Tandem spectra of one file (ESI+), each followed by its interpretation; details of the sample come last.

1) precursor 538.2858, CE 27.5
• m=57.034;h=77 C3H5O+
• m=69.034;h=151 C4H5O+
• m=73.029;h=238 C3H5O2+
• m=85.029;h=253 C4H5O2+
• m=97.029;h=210 C5H5O2+
• m=105.070;h=74 C8H9+
• m=107.086;h=90 C8H11+
• m=109.101;h=69 C8H13+
• m=115.039;h=104 C5H7O3+
• m=121.101;h=526 C9H13+
• m=127.039;h=89 C6H7O3+
• m=133.049;h=113 C5H9O4+
• m=133.101;h=65 C10H13+
• m=145.050;h=106 C6H9O4+
• m=173.133;h=105 C13H17+
• m=191.143;h=234 C13H19O+
• m=209.153;h=203 C13H21O2+
• m=227.164;h=1000 C13H23O3+
-> Ion C24H44NO12+, likely [M+NH4]+ of C24H40O12; structure open.

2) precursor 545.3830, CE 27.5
• m=55.055;h=480 C4H7+
• m=67.055;h=761 C5H7+
• m=69.071;h=269 C5H9+
• m=79.055;h=497 C6H7+
• m=81.034;h=274 C5H5O+
• m=81.070;h=659 C6H9+
• m=91.055;h=370 C7H7+
• m=93.070;h=476 C7H9+
• m=95.050;h=259 C6H7O+
• m=95.086;h=460 C7H11+
• m=105.070;h=393 C8H9+
• m=107.086;h=343 C8H11+
• m=109.101;h=275 C8H13+
• m=119.086;h=351 C9H11+
• m=131.085;h=326 C10H11+
• m=267.158;h=276 C15H23O4+
• m=527.373;h=592 C33H51O5+ (H2O lost)
• m=545.386;h=1000 precursor
-> Level 4: C33H53O6+.

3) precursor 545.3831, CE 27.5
• m=55.055;h=396 C4H7+
• m=67.055;h=686 C5H7+
• m=79.055;h=506 C6H7+
• m=81.034;h=316 C5H5O+
• m=81.070;h=733 C6H9+
• m=91.055;h=371 C7H7+
• m=93.070;h=569 C7H9+
• m=95.050;h=276 C6H7O+
• m=95.086;h=474 C7H11+
• m=97.102;h=256 C7H13+
• m=105.070;h=390 C8H9+
• m=107.086;h=313 C8H11+
• m=109.101;h=267 C8H13+
• m=119.086;h=296 C9H11+
• m=131.086;h=263 C10H11+
• m=267.158;h=230 C15H23O4+
• m=527.372;h=591 C33H51O5+ (H2O lost)
• m=545.383;h=1000 precursor
-> The ion is C33H53O6+.

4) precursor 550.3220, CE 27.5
• m=67.055;h=358 C5H7+
• m=69.034;h=267 C4H5O+
• m=79.055;h=256 C6H7+
• m=81.071;h=529 C6H9+
• m=85.029;h=325 C4H5O2+
• m=93.070;h=777 C7H9+
• m=95.086;h=622 C7H11+
• m=97.029;h=260 C5H5O2+
• m=105.070;h=334 C8H9+
• m=107.086;h=535 C8H11+
• m=109.101;h=1000 C8H13+
• m=119.086;h=492 C9H11+
• m=121.101;h=317 C9H13+
• m=135.116;h=624 C10H15+
• m=137.060;h=283 C8H9O2+
• m=147.116;h=470 C11H15+
• m=161.132;h=234 C12H17+
• m=203.180;h=833 C15H23+
-> The ion is C26H48NO11+.

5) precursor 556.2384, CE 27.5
• m=103.054;h=68 C8H7+
• m=129.070;h=190 C10H9+
• m=131.049;h=156 C9H7O+
• m=137.060;h=1000 C8H9O2+
• m=153.054;h=81 C8H9O3+
• m=157.065;h=174 C11H9O+
• m=163.075;h=73 C10H11O2+
• m=174.068;h=69
• m=175.075;h=366 C11H11O2+
• m=187.075;h=372 C12H11O2+
• m=189.091;h=310 C12H13O2+
• m=217.085;h=97 C13H13O3+
• m=263.106;h=57 C18H15O2+
• m=279.101;h=58 C18H15O3+
• m=291.101;h=88 C19H15O3+
• m=311.127;h=180
• m=323.127;h=173
• m=341.138;h=240
-> [M+NH4]+ of C26H34O12; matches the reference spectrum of COc1cc(C(O)C2COC(c3ccc(OC4OC(CO)C(O)C(O)C4O)c(OC)c3)C2CO)ccc1O. Isomers are not excluded.

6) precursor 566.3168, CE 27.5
• m=69.034;h=280 C4H5O+
• m=71.050;h=278 C4H7O+
• m=81.071;h=441 C6H9+
• m=85.029;h=244 C4H5O2+
• m=91.055;h=235 C7H7+
• m=93.070;h=351 C7H9+
• m=97.029;h=237 C5H5O2+
• m=105.070;h=520 C8H9+
• m=107.086;h=346 C8H11+
• m=119.086;h=272 C9H11+
• m=121.101;h=461 C9H13+
• m=125.096;h=396 C8H13O+
• m=133.101;h=872 C10H13+
• m=143.106;h=853 C8H15O2+
• m=147.116;h=237 C11H15+
• m=167.142;h=335 C11H19O+
• m=219.174;h=1000 C15H23O+
• m=237.185;h=255 C15H25O2+
-> Ion C26H48NO12+, likely [M+NH4]+ of C26H44O12; structure open.

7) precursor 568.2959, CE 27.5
• m=55.055;h=168 C4H7+
• m=69.034;h=167 C4H5O+
• m=83.050;h=326 C5H7O+
• m=85.029;h=896 C4H5O2+
• m=97.029;h=170 C5H5O2+
• m=107.086;h=460 C8H11+
• m=111.081;h=184 C7H11O+
• m=121.101;h=151 C9H13+
• m=127.039;h=218 C6H7O3+
• m=133.101;h=219 C10H13+
• m=135.081;h=91 C9H11O+
• m=135.117;h=102 C10H15+
• m=145.049;h=253 C6H9O4+
• m=153.091;h=357 C9H13O2+
• m=163.060;h=185 C6H11O5+
• m=173.132;h=139 C13H17+
• m=191.143;h=1000 C13H19O+
• m=209.153;h=584 C13H21O2+
-> The ion is C25H46NO13+.

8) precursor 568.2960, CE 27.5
• m=81.070;h=206 C6H9+
• m=85.029;h=245 C4H5O2+
• m=95.050;h=340 C6H7O+
• m=105.070;h=302 C8H9+
• m=107.086;h=297 C8H11+
• m=109.065;h=166 C7H9O+
• m=109.101;h=300 C8H13+
• m=119.086;h=280 C9H11+
• m=121.101;h=175 C9H13+
• m=133.101;h=623 C10H13+
• m=135.116;h=177 C10H15+
• m=147.117;h=186 C11H15+
• m=153.091;h=186 C9H13O2+
• m=173.132;h=464 C13H17+
• m=175.148;h=1000 C13H19+
• m=191.143;h=421 C13H19O+
• m=209.153;h=702 C13H21O2+
• m=227.164;h=298 C13H23O3+
-> Ion C25H46NO13+, likely [M+NH4]+ of C25H42O13; structure open.

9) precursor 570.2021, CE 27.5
• m=55.019;h=45 C3H3O+
• m=69.034;h=100 C4H5O+
• m=85.029;h=78 C4H5O2+
• m=87.045;h=42 C4H7O2+
• m=97.029;h=133 C5H5O2+
• m=115.039;h=1000 C5H7O3+
• m=127.039;h=48 C6H7O3+
• m=133.049;h=175 C5H9O4+
• m=145.049;h=35
• m=259.081;h=142 C11H15O7+
• m=277.091;h=236 C11H17O8+
-> The ion is C22H36NO16+.

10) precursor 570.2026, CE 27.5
• m=85.029;h=86 C4H5O2+
• m=86.097;h=383
• m=91.055;h=95 C7H7+
• m=95.050;h=300 C6H7O+
• m=97.029;h=187 C5H5O2+
• m=109.029;h=85 C6H5O2+
• m=115.039;h=302 C5H7O3+
• m=123.044;h=275 C7H7O2+
• m=132.102;h=334
• m=147.044;h=118 C9H7O2+
• m=149.059;h=133 C9H9O2+
• m=151.039;h=506 C8H7O3+
• m=165.055;h=136 C9H9O3+
• m=167.034;h=85 C8H7O4+
• m=167.070;h=279 C9H11O3+
• m=193.049;h=239 C10H9O4+
• m=211.060;h=773 C10H11O5+
• m=229.070;h=1000 C10H13O6+
-> The ion is C22H36NO16+.

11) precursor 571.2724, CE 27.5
• m=70.066;h=10
• m=115.040;h=13 C5H7O3+
• m=137.060;h=19 C8H9O2+
• m=163.040;h=10
• m=167.071;h=21 C9H11O3+
• m=203.053;h=19 C6H12NaO6+
• m=220.107;h=10
• m=275.075;h=18 C9H16NaO8+
• m=333.079;h=148 C11H18NaO10+
• m=335.094;h=319 C11H20NaO10+
• m=409.218;h=31
• m=571.272;h=1000 precursor
-> Ion C26H44NaO12+, likely [M+Na]+ of C26H44O12; structure open.

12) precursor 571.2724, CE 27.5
• m=70.066;h=10
• m=115.040;h=13 C5H7O3+
• m=137.060;h=19 C8H9O2+
• m=163.040;h=10
• m=167.071;h=21 C9H11O3+
• m=203.053;h=19 C6H12NaO6+
• m=220.107;h=10
• m=275.075;h=18 C9H16NaO8+
• m=333.079;h=148 C11H18NaO10+
• m=335.094;h=319 C11H20NaO10+
• m=409.218;h=31
• m=571.272;h=1000 precursor
-> Ion C26H44NaO12+, likely [M+Na]+ of C26H44O12; structure open.

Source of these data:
Source given for the study: Clematis chinensis
MS platform: Q Exactive
Title: Reference metabolome of Clematis chinensis, several tissues, redundant spectra removed
